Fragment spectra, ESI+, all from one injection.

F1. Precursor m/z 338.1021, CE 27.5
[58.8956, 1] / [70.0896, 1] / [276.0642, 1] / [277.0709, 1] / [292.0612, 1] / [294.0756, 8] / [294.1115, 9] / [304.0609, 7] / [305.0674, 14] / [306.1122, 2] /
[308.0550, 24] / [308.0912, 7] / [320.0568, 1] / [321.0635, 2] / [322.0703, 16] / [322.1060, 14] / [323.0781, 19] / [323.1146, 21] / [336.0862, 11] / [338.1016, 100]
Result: C19H16NO5+; most likely C19H15NO5 as [M+H]+. No structure assigned. Confidence 0.97.
Fragment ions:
- 292.0612: C17H10NO4+
- 294.0756: C17H12NO4+
- 294.1115: C18H16NO3+
- 304.0609: C18H10NO4+
- 305.0674: C18H11NO4+•
- 308.0550: C17H10NO5+
- 308.0912: C18H14NO4+
- 322.0703: C18H12NO5+
- 323.0781: C18H13NO5+•
- 338.1016: C19H16NO5+ precursor
Chance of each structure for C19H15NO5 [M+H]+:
- COc1c([O-])c2c3c([n+](C)ccc3c1OC)C(=O)c1cccc(O)c1-2, p=0.10
- Grandirubrine, COc1c(OC)c2c3c(nccc3c1OC)-c1cc(=O)c(O)ccc1-2, p=0.05
- Oxocularine, COc1cc2c(cc1OC)C(=O)c1nccc3ccc(OC)c(c13)O2, p=0.05
- 7,8,9-trimethoxy-5H-benzo[b]carbazole-6,11-dione, COc1cc2c(c(OC)c1OC)C(=O)c1[nH]c3ccccc3c1C2=O, p=0.04
- none of these, p=0.76

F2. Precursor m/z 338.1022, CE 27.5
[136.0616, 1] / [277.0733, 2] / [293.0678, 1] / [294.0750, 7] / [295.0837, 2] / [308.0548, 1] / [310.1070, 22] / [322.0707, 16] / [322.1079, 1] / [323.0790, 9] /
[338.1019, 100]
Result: Composition C19H16NO5+; not identified further. Confidence 1.00.
Fragment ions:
- 277.0733: C17H11NO3+•
- 310.1070: C18H16NO4+
- 322.0707: C18H12NO5+
- 323.0790: C18H13NO5+•
- 338.1019: C19H16NO5+ precursor

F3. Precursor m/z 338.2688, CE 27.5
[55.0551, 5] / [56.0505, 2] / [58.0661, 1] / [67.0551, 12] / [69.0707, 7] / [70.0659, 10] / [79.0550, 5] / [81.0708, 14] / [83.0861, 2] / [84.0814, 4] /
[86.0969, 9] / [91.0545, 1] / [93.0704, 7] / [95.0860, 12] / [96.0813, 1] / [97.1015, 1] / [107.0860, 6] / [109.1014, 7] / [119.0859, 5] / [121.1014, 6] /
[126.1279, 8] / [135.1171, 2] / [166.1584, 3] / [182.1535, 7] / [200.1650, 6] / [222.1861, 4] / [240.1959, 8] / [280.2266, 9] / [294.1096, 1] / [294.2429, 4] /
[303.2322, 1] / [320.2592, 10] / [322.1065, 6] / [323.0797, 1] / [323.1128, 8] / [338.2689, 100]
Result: Composition C20H36NO3+; not identified further. Confidence 0.99.
Fragment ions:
- 55.0551: C4H7+
- 56.0505: C3H6N+
- 58.0661: C3H8N+
- 67.0551: C5H7+
- 69.0707: C5H9+
- 70.0659: C4H8N+
- 79.0550: C6H7+
- 81.0708: C6H9+
- 83.0861: C6H11+
- 84.0814: C5H10N+
- 86.0969: C5H12N+
- 91.0545: C7H7+
- 93.0704: C7H9+
- 95.0860: C7H11+
- 96.0813: C6H10N+
- 97.1015: C7H13+
- 107.0860: C8H11+
- 109.1014: C8H13+
- 119.0859: C9H11+
- 121.1014: C9H13+
- 126.1279: C8H16N+
- 135.1171: C10H15+
- 166.1584: C11H20N+
- 182.1535: C11H20NO+
- 200.1650: C11H22NO2+
- 222.1861: C14H24NO+
- 240.1959: C14H26NO2+
- 280.2266: C17H30NO2+
- 294.2429: C18H32NO2+
- 303.2322: C20H31O2+
- 320.2592: C20H34NO2+
- 338.2689: C20H36NO3+ precursor

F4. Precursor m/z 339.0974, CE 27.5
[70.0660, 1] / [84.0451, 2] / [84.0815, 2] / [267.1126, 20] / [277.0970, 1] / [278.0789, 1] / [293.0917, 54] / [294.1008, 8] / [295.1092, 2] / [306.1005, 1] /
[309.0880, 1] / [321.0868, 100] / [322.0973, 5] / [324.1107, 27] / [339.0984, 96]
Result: Composition C18H15N2O5+; not identified further. Confidence 0.94.
Fragment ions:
- 267.1126: C16H15N2O2+
- 293.0917: C17H13N2O3+
- 321.0868: C18H13N2O4+
- 339.0984: C18H15N2O5+ precursor

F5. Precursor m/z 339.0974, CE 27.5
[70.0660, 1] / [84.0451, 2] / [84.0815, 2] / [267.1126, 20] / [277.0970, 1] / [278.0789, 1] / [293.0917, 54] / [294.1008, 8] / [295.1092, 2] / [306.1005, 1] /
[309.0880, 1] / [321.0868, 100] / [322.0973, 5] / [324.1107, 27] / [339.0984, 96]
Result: Composition C18H15N2O5+; not identified further. Confidence 0.94.
Fragment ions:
- 267.1126: C16H15N2O2+
- 293.0917: C17H13N2O3+
- 321.0868: C18H13N2O4+
- 339.0984: C18H15N2O5+ precursor

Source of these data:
Organism listed for the study: Coptis chinensis
Mass spectrometer: Q Exactive
Project: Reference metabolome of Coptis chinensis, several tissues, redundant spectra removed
